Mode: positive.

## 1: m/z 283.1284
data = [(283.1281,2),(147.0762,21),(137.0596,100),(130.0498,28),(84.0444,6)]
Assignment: Ion C13H19N2O5+, likely [M+H]+ of C13H18N2O5; structure open. Class: Carboxylic acids and derivatives. (p = 1.00). tR 0.6 min.
Possible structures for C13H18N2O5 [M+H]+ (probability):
COc1cc(CNC(CCC(N)=O)C(=O)O)ccc1O (0.13)
COc1cc(CNC(=O)CCC(N)C(=O)O)ccc1O (in silico) (0.06)
other (0.81)
Fragment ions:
84.0444 C4H6NO+
130.0498 C5H8NO3+
137.0596 C8H9O2+
147.0762 C5H11N2O3+
283.1281 precursor

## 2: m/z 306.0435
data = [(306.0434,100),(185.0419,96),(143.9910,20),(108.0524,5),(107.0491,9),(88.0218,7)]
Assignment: Composition C9H17NNaO5S2+; not identified further. (p = 0.93). tR 0.6 min.
Fragment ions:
88.0218 C3H6NS+
107.0491 C7H7O+
143.9910 C3H7NNaS2+
306.0434 precursor

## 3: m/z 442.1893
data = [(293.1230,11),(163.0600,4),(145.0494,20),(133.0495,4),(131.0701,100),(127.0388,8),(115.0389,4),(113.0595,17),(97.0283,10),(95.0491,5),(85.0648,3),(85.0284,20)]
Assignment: Ion C17H32NO12+, likely [M+NH4]+ of C17H28O12; structure open. (p = 0.99). tR 0.6 min.
Fragment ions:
85.0284 C4H5O2+
95.0491 C6H7O+
97.0283 C5H5O2+
113.0595 C6H9O2+
127.0388 C6H7O3+
131.0701 C6H11O3+
133.0495 C5H9O4+
145.0494 C6H9O4+
163.0600 C6H11O5+
293.1230 C12H21O8+

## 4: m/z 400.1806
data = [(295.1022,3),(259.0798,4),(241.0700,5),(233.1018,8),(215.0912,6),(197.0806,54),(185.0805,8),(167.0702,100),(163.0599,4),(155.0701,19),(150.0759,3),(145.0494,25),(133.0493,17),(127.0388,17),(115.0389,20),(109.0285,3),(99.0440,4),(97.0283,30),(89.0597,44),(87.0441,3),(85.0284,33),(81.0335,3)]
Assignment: Ion C15H30NO11+, likely [M+NH4]+ of C15H26O11; structure open. (p = 0.99). tR 0.6 min.
Fragment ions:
85.0284 C4H5O2+
89.0597 C4H9O2+
97.0283 C5H5O2+
115.0389 C5H7O3+
127.0388 C6H7O3+
133.0493 C5H9O4+
145.0494 C6H9O4+
155.0701 C8H11O3+
163.0599 C6H11O5+
167.0702 C9H11O3+
185.0805 C9H13O4+
197.0806 C10H13O4+
215.0912 C10H15O5+
233.1018 C10H17O6+

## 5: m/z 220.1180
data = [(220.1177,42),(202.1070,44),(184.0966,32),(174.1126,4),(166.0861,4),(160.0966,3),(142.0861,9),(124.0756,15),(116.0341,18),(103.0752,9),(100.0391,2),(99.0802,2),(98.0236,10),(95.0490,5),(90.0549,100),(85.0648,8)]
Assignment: [M+H]+, C9H17NO5, CC(C)(CO)C(O)C(=O)NCCC(=O)O, pantothenic acid [level 2]. Compound class: Organooxygen compounds. tR 0.6 min.
Fragment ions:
85.0648 C5H9O+
90.0549 C3H8NO2+
95.0490 C6H7O+
98.0236 C4H4NO2+
100.0391 C4H6NO2+
103.0752 C5H11O2+ from *C(O)C(C)(C)CO
116.0341 C4H6NO3+ from *C(=O)NCCC(=O)O
124.0756 C7H10NO+ (loss of C2H8O4)
142.0861 C7H12NO2+ (loss of C2H6O3)
160.0966 C7H14NO3+ from *CNC(=O)C(O)C(C)(C)CO
166.0861 C9H12NO2+ (loss of 3 H2O)
174.1126 C8H16NO3+ (loss of CH2O2)
184.0966 C9H14NO3+ (loss of 2 H2O)
202.1070 C9H16NO4+ (loss of H2O)
220.1177 precursor

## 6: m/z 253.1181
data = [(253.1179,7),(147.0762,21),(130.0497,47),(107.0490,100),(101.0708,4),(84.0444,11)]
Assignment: Composition C12H17N2O4+; not identified further. Class: Carboxylic acids and derivatives. (p = 1.00). tR 0.6 min.
Fragment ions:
84.0444 C4H6NO+
107.0490 C7H7O+
130.0497 C5H8NO3+
147.0762 C5H11N2O3+
253.1179 precursor

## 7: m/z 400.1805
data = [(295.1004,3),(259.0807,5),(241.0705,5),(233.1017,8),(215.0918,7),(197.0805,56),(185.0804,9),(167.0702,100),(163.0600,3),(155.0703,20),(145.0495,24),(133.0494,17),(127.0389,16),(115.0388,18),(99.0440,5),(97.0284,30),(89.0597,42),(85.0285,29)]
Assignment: Ion C15H30NO11+, likely [M+NH4]+ of C15H26O11; structure open. (p = 0.99). tR 0.7 min.
Fragment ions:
85.0285 C4H5O2+
89.0597 C4H9O2+
97.0284 C5H5O2+
99.0440 C5H7O2+
115.0388 C5H7O3+
127.0389 C6H7O3+
133.0494 C5H9O4+
145.0495 C6H9O4+
155.0703 C8H11O3+
167.0702 C9H11O3+
185.0804 C9H13O4+
197.0805 C10H13O4+
215.0918 C10H15O5+
233.1017 C10H17O6+

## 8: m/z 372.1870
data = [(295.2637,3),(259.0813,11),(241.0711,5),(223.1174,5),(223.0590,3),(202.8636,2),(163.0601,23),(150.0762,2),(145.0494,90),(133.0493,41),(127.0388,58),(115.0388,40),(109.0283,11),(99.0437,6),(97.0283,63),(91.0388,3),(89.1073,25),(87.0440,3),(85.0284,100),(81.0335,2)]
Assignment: Ion C14H30NO10+, likely [M+NH4]+ of C14H26O10; structure open. Class: Organooxygen compounds. (p = 0.94). tR 0.7 min.
Possible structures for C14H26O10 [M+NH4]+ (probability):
CCCOC1OC(COC2OCC(O)C(O)C2O)C(O)C(O)C1O (0.17)
CC(C)OC1OC(COC2OCC(O)C(O)C2O)C(O)C(O)C1O (0.04)
CC(C)OC1OC(COC2OCC(O)(CO)C2O)C(O)C(O)C1O (0.03)
other (0.76)
Fragment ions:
85.0284 C4H5O2+
97.0283 C5H5O2+
99.0437 C5H7O2+
109.0283 C6H5O2+
115.0388 C5H7O3+
127.0388 C6H7O3+
133.0493 C5H9O4+
145.0494 C6H9O4+
163.0601 C6H11O5+
223.1174 C9H19O6+
241.0711 C11H13O6+
259.0813 C11H15O7+

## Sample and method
Species: Cucumis melo
Acquired on: Q Exactive
Run details: root section: inicio; material: radicle section (root); extract: methanol; time: 5 days after seed treatment; treatment: Bacillus subtilis eps mutant
Title: Roots metabolome analysis bacteria
